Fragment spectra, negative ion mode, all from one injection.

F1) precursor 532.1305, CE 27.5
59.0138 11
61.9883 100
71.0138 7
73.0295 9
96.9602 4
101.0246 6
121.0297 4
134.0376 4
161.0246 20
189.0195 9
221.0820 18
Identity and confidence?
Precursor ion composition C21H26NO15-; no structure assigned.
Peak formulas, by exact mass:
  59.0138 C2H3O2-
  71.0138 C3H3O2-
  73.0295 C3H5O2-
  101.0246 C4H5O3-
  121.0297 C7H5O2-
  161.0246 C9H5O3-
  221.0820 C12H13O4-

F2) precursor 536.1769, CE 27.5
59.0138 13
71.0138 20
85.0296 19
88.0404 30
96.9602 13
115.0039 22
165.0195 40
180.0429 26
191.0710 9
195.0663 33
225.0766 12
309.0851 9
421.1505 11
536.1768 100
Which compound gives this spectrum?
Composition C25H30NO12-; not identified further.
Peak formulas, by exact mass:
  59.0138 C2H3O2-
  71.0138 C3H3O2-
  85.0296 C4H5O2-
  88.0404 C3H6NO2-
  115.0039 C4H3O4-
  165.0195 C8H5O4-
  180.0429 C9H8O4-•
  191.0710 C11H11O3-
  195.0663 C10H11O4-
  225.0766 C11H13O5-
  309.0851 C14H15NO7-•
  421.1505 C21H25O9- (C4H5NO3 lost)
  536.1768 C25H30NO12- precursor

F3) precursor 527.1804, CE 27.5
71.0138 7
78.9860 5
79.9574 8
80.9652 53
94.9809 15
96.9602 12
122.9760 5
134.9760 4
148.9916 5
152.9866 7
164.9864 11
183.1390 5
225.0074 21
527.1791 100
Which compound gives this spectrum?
C21H35O13S-; most likely C21H36O13S as [M-H]-. No structure assigned.
Peak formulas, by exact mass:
  71.0138 C3H3O2-
  78.9860 CH3O2S-
  80.9652 HO3S-
  94.9809 CH3O3S-
  96.9602 HO4S-
  122.9760 C2H3O4S-
  134.9760 C3H3O4S-
  148.9916 C4H5O4S-
  152.9866 C3H5O5S-
  164.9864 C4H5O5S-
  183.1390 C11H19O2-
  225.0074 C6H9O7S-
  527.1791 C21H35O13S- precursor

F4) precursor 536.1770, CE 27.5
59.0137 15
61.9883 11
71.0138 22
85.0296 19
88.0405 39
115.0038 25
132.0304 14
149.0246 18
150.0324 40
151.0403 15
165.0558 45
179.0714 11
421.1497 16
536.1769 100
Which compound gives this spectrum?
Level 4: C25H30NO12-.
Peak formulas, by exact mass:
  59.0137 C2H3O2-
  71.0138 C3H3O2-
  85.0296 C4H5O2-
  88.0405 C3H6NO2-
  115.0038 C4H3O4-
  132.0304 C4H6NO4-
  149.0246 C8H5O3-
  150.0324 C8H6O3-•
  151.0403 C8H7O3-
  165.0558 C9H9O3-
  179.0714 C10H11O3-
  421.1497 C21H25O9- (C4H5NO3 lost)
  536.1769 C25H30NO12- precursor

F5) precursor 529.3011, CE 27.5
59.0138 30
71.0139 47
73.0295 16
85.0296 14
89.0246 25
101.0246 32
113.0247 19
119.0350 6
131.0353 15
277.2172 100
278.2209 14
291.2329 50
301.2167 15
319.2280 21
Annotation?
Composition C27H45O10-; not identified further.
Peak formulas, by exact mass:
  59.0138 C2H3O2-
  71.0139 C3H3O2-
  73.0295 C3H5O2-
  85.0296 C4H5O2-
  89.0246 C3H5O3-
  101.0246 C4H5O3-
  113.0247 C5H5O3-
  119.0350 C4H7O4-
  131.0353 C5H7O4-
  277.2172 C18H29O2-
  291.2329 C19H31O2-
  301.2167 C20H29O2-
  319.2280 C20H31O3-

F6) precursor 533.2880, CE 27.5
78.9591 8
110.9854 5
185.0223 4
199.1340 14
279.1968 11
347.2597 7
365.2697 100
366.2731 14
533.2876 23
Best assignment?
Not annotated.

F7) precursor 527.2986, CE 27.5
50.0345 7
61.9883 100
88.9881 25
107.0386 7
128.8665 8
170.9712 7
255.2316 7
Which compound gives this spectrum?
Not annotated.

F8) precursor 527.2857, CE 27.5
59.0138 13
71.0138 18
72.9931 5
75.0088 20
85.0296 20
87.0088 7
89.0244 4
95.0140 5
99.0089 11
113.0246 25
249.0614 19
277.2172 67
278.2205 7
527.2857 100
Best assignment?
Composition C27H43O10-; not identified further.
Peak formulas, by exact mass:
  59.0138 C2H3O2-
  71.0138 C3H3O2-
  72.9931 C2HO3-
  75.0088 C2H3O3-
  85.0296 C4H5O2-
  87.0088 C3H3O3-
  89.0244 C3H5O3-
  95.0140 C5H3O2-
  99.0089 C4H3O3-
  113.0246 C5H5O3-
  249.0614 C9H13O8-
  277.2172 C18H29O2-
  527.2857 C27H43O10- precursor

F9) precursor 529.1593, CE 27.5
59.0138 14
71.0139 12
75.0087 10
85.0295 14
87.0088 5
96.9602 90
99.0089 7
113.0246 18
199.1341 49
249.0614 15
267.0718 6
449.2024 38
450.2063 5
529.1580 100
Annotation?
C20H33O14S-; most likely C20H34O14S as [M-H]-. No structure assigned.
Peak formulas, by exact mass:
  59.0138 C2H3O2-
  71.0139 C3H3O2-
  75.0087 C2H3O3-
  85.0295 C4H5O2-
  87.0088 C3H3O3-
  96.9602 HO4S-
  99.0089 C4H3O3-
  113.0246 C5H5O3-
  199.1341 C11H19O3-
  249.0614 C9H13O8-
  267.0718 C9H15O9-
  449.2024 C20H33O11- (SO3 lost)
  529.1580 C20H33O14S- precursor

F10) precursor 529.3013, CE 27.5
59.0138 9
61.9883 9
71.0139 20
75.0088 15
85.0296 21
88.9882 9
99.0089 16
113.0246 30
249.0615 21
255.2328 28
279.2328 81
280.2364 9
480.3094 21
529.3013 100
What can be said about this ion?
Composition C27H45O10-; not identified further. Likely class: Fatty Acyls.
Peak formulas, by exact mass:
  59.0138 C2H3O2-
  71.0139 C3H3O2-
  75.0088 C2H3O3-
  85.0296 C4H5O2-
  88.9882 C2HO4-
  99.0089 C4H3O3-
  113.0246 C5H5O3-
  249.0615 C9H13O8-
  255.2328 C16H31O2-
  279.2328 C18H31O2-
  529.3013 C27H45O10- precursor

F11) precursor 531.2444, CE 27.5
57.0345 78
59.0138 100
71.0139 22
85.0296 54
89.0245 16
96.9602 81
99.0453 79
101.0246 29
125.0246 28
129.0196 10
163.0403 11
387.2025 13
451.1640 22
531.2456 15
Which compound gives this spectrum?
C25H39O12-; most likely C25H40O12 as [M-H]-. No structure assigned. Likely class: Saccharolipids.
Peak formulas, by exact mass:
  57.0345 C3H5O-
  59.0138 C2H3O2-
  71.0139 C3H3O2-
  85.0296 C4H5O2-
  89.0245 C3H5O3-
  99.0453 C5H7O2-
  101.0246 C4H5O3-
  125.0246 C6H5O3-
  129.0196 C5H5O4-
  163.0403 C9H7O3-
  387.2025 C19H31O8- (C6H8O4 lost)
  531.2456 C25H39O12- precursor

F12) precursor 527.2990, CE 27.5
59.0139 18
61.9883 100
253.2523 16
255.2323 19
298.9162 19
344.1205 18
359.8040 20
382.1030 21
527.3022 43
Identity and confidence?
No confident match or formula.

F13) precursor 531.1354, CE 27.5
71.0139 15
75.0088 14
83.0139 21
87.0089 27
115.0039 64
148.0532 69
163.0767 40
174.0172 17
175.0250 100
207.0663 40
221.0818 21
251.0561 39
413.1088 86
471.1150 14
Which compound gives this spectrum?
Tentative composition C22H27O15-.
Peak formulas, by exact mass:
  71.0139 C3H3O2-
  75.0088 C2H3O3-
  83.0139 C4H3O2-
  87.0089 C3H3O3-
  115.0039 C4H3O4-
  148.0532 C9H8O2-•
  163.0767 C10H11O2-
  174.0172 C6H6O6-•
  175.0250 C6H7O6-
  207.0663 C11H11O4-
  221.0818 C12H13O4-
  251.0561 C12H11O6-
  413.1088 C18H21O11- (C4H6O4 lost)
  471.1150 C20H23O13- (C2H4O2 lost)

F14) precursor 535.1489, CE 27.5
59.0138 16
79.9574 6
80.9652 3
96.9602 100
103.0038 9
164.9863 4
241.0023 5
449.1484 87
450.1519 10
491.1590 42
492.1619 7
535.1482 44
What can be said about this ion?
C22H31O13S-; most likely C22H32O13S as [M-H]-. No structure assigned.
Peak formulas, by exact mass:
  59.0138 C2H3O2-
  96.9602 HO4S-
  103.0038 C3H3O4-
  164.9863 C4H5O5S-
  241.0023 C6H9O8S-
  449.1484 C19H29O10S- (C3H2O3 lost)
  491.1590 C21H31O11S- (CO2 lost)
  535.1482 C22H31O13S- precursor

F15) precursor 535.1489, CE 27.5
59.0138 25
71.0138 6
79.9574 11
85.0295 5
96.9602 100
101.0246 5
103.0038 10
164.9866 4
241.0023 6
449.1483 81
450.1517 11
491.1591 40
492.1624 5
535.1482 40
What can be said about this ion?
Composition C22H31O13S-; not identified further.
Peak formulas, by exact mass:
  59.0138 C2H3O2-
  71.0138 C3H3O2-
  85.0295 C4H5O2-
  96.9602 HO4S-
  101.0246 C4H5O3-
  103.0038 C3H3O4-
  241.0023 C6H9O8S-
  449.1483 C19H29O10S- (C3H2O3 lost)
  491.1591 C21H31O11S- (CO2 lost)
  535.1482 C22H31O13S- precursor

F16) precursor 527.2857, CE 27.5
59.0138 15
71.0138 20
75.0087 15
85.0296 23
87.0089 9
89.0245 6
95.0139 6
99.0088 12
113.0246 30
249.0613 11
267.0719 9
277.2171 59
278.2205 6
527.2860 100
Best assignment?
C27H43O10-; most likely C27H44O10 as [M-H]-. No structure assigned.
Chance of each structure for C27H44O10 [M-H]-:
  CCC=CCC=CCC=CCCCCCCCC(=O)OCC(O)COC1OC(C(=O)O)C(O)C(O)C1O (in silico) 15%
  CCC=CCC=CCC=CCCCCCCCC(=O)OCC(CO)OC1OC(C(=O)O)C(O)C(O)C1O (in silico) 3%
  something else 82%
Peak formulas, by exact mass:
  59.0138 C2H3O2-
  71.0138 C3H3O2-
  75.0087 C2H3O3-
  85.0296 C4H5O2-
  87.0089 C3H3O3-
  89.0245 C3H5O3-
  95.0139 C5H3O2-
  99.0088 C4H3O3-
  113.0246 C5H5O3-
  249.0613 C9H13O8-
  267.0719 C9H15O9-
  277.2171 C18H29O2-
  527.2860 C27H43O10- precursor

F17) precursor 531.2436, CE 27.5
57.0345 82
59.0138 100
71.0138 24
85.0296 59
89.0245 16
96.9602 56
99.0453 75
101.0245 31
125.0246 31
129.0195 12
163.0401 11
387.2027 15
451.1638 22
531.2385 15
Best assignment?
C25H39O12-; most likely C25H40O12 as [M-H]-. No structure assigned. Likely class: Saccharolipids.
Peak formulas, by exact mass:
  57.0345 C3H5O-
  59.0138 C2H3O2-
  71.0138 C3H3O2-
  85.0296 C4H5O2-
  89.0245 C3H5O3-
  99.0453 C5H7O2-
  101.0245 C4H5O3-
  125.0246 C6H5O3-
  129.0195 C5H5O4-
  163.0401 C9H7O3-
  387.2027 C19H31O8- (C6H8O4 lost)

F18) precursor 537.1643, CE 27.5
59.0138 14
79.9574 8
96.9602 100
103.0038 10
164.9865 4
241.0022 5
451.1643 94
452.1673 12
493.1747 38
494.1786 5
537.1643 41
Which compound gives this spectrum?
C22H33O13S-; most likely C22H34O13S as [M-H]-. No structure assigned.
Peak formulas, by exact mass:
  59.0138 C2H3O2-
  96.9602 HO4S-
  103.0038 C3H3O4-
  164.9865 C4H5O5S-
  241.0022 C6H9O8S-
  451.1643 C19H31O10S- (C3H2O3 lost)
  493.1747 C21H33O11S- (CO2 lost)
  537.1643 C22H33O13S- precursor

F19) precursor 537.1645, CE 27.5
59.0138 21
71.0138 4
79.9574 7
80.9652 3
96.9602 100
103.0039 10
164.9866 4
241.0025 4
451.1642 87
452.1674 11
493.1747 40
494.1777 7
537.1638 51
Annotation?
C22H33O13S-; most likely C22H34O13S as [M-H]-. No structure assigned.
Peak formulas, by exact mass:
  59.0138 C2H3O2-
  96.9602 HO4S-
  103.0039 C3H3O4-
  241.0025 C6H9O8S-
  451.1642 C19H31O10S- (C3H2O3 lost)
  493.1747 C21H33O11S- (CO2 lost)
  537.1638 C22H33O13S- precursor

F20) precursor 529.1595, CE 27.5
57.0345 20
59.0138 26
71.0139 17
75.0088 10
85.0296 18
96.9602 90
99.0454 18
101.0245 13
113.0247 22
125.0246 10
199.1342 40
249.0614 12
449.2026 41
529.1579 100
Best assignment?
C20H33O14S-; most likely C20H34O14S as [M-H]-. No structure assigned.
Peak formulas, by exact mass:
  57.0345 C3H5O-
  59.0138 C2H3O2-
  71.0139 C3H3O2-
  75.0088 C2H3O3-
  85.0296 C4H5O2-
  96.9602 HO4S-
  99.0454 C5H7O2-
  101.0245 C4H5O3-
  113.0247 C5H5O3-
  125.0246 C6H5O3-
  199.1342 C11H19O3-
  249.0614 C9H13O8-
  449.2026 C20H33O11- (SO3 lost)
  529.1579 C20H33O14S- precursor

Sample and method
Source given for the study: Pithecellobium dulce
Acquired on: Q Exactive
Title: Reference metabolome of Pithecellobium dulce, several tissues, redundant spectra removed
